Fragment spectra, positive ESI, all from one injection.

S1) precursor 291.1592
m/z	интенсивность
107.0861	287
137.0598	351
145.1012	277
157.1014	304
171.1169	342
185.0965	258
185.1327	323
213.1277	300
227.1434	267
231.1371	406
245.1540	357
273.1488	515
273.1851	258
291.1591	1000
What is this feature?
Composition C17H23O4+; not identified further. RT 442 s.
Annotated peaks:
- 107.0861 C8H11+ loss of C9H12O4
- 137.0598 C8H9O2+ loss of C9H14O2
- 171.1169 C13H15+ loss of C4H8O4
- 185.0965 C13H13O+ loss of C4H10O3
- 185.1327 C14H17+ loss of C3H6O4
- 213.1277 C15H17O+ loss of C2H6O3
- 227.1434 C16H19O+ loss of CH2O2 + H2O
- 245.1540 C16H21O2+ loss of CH2O2
- 273.1488 C17H21O3+ loss of H2O
- 291.1591 C17H23O4+ (precursor)

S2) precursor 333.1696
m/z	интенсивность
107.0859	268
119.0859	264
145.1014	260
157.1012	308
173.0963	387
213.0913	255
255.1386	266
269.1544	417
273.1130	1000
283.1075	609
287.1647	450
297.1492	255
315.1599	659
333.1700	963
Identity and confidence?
Composition C19H25O5+; not identified further. RT 446 s.
Annotated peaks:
- 107.0859 C8H11+
- 119.0859 C9H11+
- 173.0963 C12H13O+ loss of C7H12O4
- 213.0913 C14H13O2+ loss of C5H12O3
- 255.1386 C17H19O2+ loss of C2H6O3
- 269.1544 C18H21O2+ loss of CH2O2 + H2O
- 273.1130 C16H17O4+ loss of C3H8O
- 287.1647 C18H23O3+ loss of CH2O2
- 297.1492 C19H21O3+ loss of 2 H2O
- 315.1599 C19H23O4+ loss of H2O
- 333.1700 C19H25O5+ (precursor)

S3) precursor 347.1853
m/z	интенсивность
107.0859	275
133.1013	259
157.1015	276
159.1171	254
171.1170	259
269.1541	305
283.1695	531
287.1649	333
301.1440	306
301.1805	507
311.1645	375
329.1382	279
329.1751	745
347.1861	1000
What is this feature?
Composition C20H27O5+; not identified further. RT 447 s.
Annotated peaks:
- 107.0859 C8H11+
- 159.1171 C12H15+ loss of C8H12O5
- 171.1170 C13H15+ loss of C7H12O5
- 269.1541 C18H21O2+ loss of C2H6O3
- 283.1695 C19H23O2+ loss of CH2O2 + H2O
- 287.1649 C18H23O3+ loss of C2H4O2
- 301.1440 C18H21O4+ loss of C2H6O
- 301.1805 C19H25O3+ loss of CH2O2
- 311.1645 C20H23O3+ loss of 2 H2O
- 329.1751 C20H25O4+ loss of H2O
- 347.1861 C20H27O5+ (precursor)

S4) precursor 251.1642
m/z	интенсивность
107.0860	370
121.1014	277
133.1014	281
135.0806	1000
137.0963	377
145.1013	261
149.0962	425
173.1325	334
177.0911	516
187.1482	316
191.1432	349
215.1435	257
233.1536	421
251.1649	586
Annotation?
C15H23O3+; most likely C15H22O3 as [M+H]+. No structure assigned. RT 447 s.
Annotated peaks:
- 107.0860 C8H11+ loss of C7H12O3
- 135.0806 C9H11O+ loss of C6H12O2
- 137.0963 C9H13O+ loss of C6H10O2
- 149.0962 C10H13O+ loss of C5H10O2
- 173.1325 C13H17+ loss of C2H6O3
- 177.0911 C11H13O2+ loss of C4H10O
- 187.1482 C14H19+ loss of CH2O2 + H2O
- 191.1432 C13H19O+ loss of C2H4O2
- 215.1435 C15H19O+ loss of 2 H2O
- 233.1536 C15H21O2+ loss of H2O
- 251.1649 C15H23O3+ (precursor)

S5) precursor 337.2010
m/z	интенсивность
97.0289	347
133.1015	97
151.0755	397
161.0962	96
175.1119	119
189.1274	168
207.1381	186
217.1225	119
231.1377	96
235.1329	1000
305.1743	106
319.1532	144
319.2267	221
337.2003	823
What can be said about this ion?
Composition C19H29O5+; not identified further. RT 447 s.
Annotated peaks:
- 97.0289 C5H5O2+
- 151.0755 C9H11O2+ loss of C10H18O3
- 175.1119 C12H15O+ loss of C7H14O4
- 189.1274 C13H17O+ loss of C6H12O4
- 207.1381 C13H19O2+ loss of C6H10O3
- 217.1225 C14H17O2+ loss of C5H12O3
- 235.1329 C14H19O3+ loss of C5H10O2
- 337.2003 C19H29O5+ (precursor)

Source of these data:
Source given for the study: environmental samples
Acquired on: Q Exactive
Preparation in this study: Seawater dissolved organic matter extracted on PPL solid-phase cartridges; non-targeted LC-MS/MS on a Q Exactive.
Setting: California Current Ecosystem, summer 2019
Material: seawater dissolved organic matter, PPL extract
Extract: PPL solid-phase extraction
Title: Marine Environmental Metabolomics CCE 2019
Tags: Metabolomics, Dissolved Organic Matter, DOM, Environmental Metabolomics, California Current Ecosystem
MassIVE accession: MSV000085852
